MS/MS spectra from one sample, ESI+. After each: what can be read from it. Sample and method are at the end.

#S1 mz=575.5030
55.0552 17 [C4H7+]
57.0708 24 [C4H9+]
63.9424 3
63.9452 4
67.0550 43 [C5H7+]
69.0707 21 [C5H9+]
71.0865 18 [C5H11+]
79.0550 13 [C6H7+]
81.0707 46 [C6H9+]
83.0862 19 [C6H11+]
85.1020 5 [C6H13+]
91.0550 6 [C7H7+]
93.0706 13 [C7H9+]
95.0862 39 [C7H11+]
97.1019 6 [C7H13+]
105.0704 5 [C8H9+]
107.0863 6 [C8H11+]
109.1020 17 [C8H13+]
111.1167 3 [C8H15+]
121.1017 11 [C9H13+]
123.1174 6 [C9H15+]
135.1178 3 [C10H15+]
137.1332 3 [C10H17+]
239.2375 6 [C16H31O+]
262.2541 5
438.7947 3
467.8488 3
575.5051 100 [precursor]
Call: Composition C37H67O4+; not identified further. Likely class: Glycerolipids. Retention 271 s.

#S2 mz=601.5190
55.0551 23 [C4H7+]
57.0707 10 [C4H9+]
67.0551 52 [C5H7+]
69.0708 30 [C5H9+]
79.0551 15 [C6H7+]
81.0707 58 [C6H9+]
83.0864 17 [C6H11+]
91.0551 8 [C7H7+]
93.0706 19 [C7H9+]
95.0864 48 [C7H11+]
97.1022 10 [C7H13+]
107.0859 8 [C8H11+]
109.1019 22 [C8H13+]
119.0861 5 [C9H11+]
121.1017 12 [C9H13+]
123.1177 6 [C9H15+]
133.1015 4 [C10H13+]
135.1173 8 [C10H15+]
265.2515 5
393.9434 5
519.4622 5
532.9682 5
601.5216 100 [precursor]
Call: Likely formula C39H70O5 ([M+H-H2O]+, ion C39H69O4+). Retention 275 s.

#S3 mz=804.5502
57.0708 24 [C4H9+]
65.0393 7 [C5H5+]
67.0551 22 [C5H7+]
69.0707 8 [C5H9+]
71.0740 18
71.0865 14 [C5H11+]
79.0551 14 [C6H7+]
81.0707 19 [C6H9+]
83.0864 7 [C6H11+]
85.1021 12 [C6H13+]
86.0971 100 [C5H12N+]
89.0604 9
91.0550 31 [C7H7+]
93.0708 15 [C7H9+]
95.0863 22 [C7H11+]
105.0705 28 [C8H9+]
109.1018 8 [C8H13+]
119.0860 7 [C9H11+]
125.0007 11
131.0865 7 [C10H11+]
146.9823 63 [C2H5NaO4P+]
147.0809 6 [C10H11O+]
184.0740 46
185.0784 9
385.2735 14
621.4858 73
745.4789 47 [C41H71NaO8P+ (C3H9N lost)]
804.5490 36 [precursor]
Call: Likely formula C44H80NO8P ([M+Na]+, ion C44H80NNaO8P+). Likely class: Glycerophospholipids. Retention 283 s.

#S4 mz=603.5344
55.0552 46 [C4H7+]
57.0708 25 [C4H9+]
67.0551 58 [C5H7+]
69.0707 48 [C5H9+]
71.0863 13 [C5H11+]
79.0550 16 [C6H7+]
81.0707 62 [C6H9+]
83.0863 33 [C6H11+]
85.1018 7 [C6H13+]
91.0549 7 [C7H7+]
93.0708 20 [C7H9+]
95.0862 52 [C7H11+]
97.0654 4 [C6H9O+]
97.1020 17 [C7H13+]
107.0860 13 [C8H11+]
109.1019 27 [C8H13+]
111.1173 4 [C8H15+]
121.1017 18 [C9H13+]
123.1172 5 [C9H15+]
135.1174 16 [C10H15+]
149.1333 6 [C11H17+]
163.1480 4
262.2536 9
263.2572 4
264.2684 7
265.2502 5
265.2747 5
603.5344 100 [precursor]
Call: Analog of DG 36:2; mass difference -18.0106, -H2O. That gives C39H71O4+. Most simply water lost: an anhydro form, or an in-source dehydration ion of the same compound, position undetermined. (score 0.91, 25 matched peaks). Retention 296 s.

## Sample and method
Organism: Mus musculus
Mass spectrometer: Q Exactive Plus
Preparation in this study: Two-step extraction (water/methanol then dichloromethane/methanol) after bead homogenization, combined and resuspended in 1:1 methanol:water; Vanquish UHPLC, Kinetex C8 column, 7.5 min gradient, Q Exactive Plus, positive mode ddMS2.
Health: healthy
Method: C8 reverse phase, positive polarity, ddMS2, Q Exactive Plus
Latitude and longitude as deposited: 35.19 N, 97.44 W
Treatment: uninfected control
Extract: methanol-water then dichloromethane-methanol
Material: lung tissue
Title: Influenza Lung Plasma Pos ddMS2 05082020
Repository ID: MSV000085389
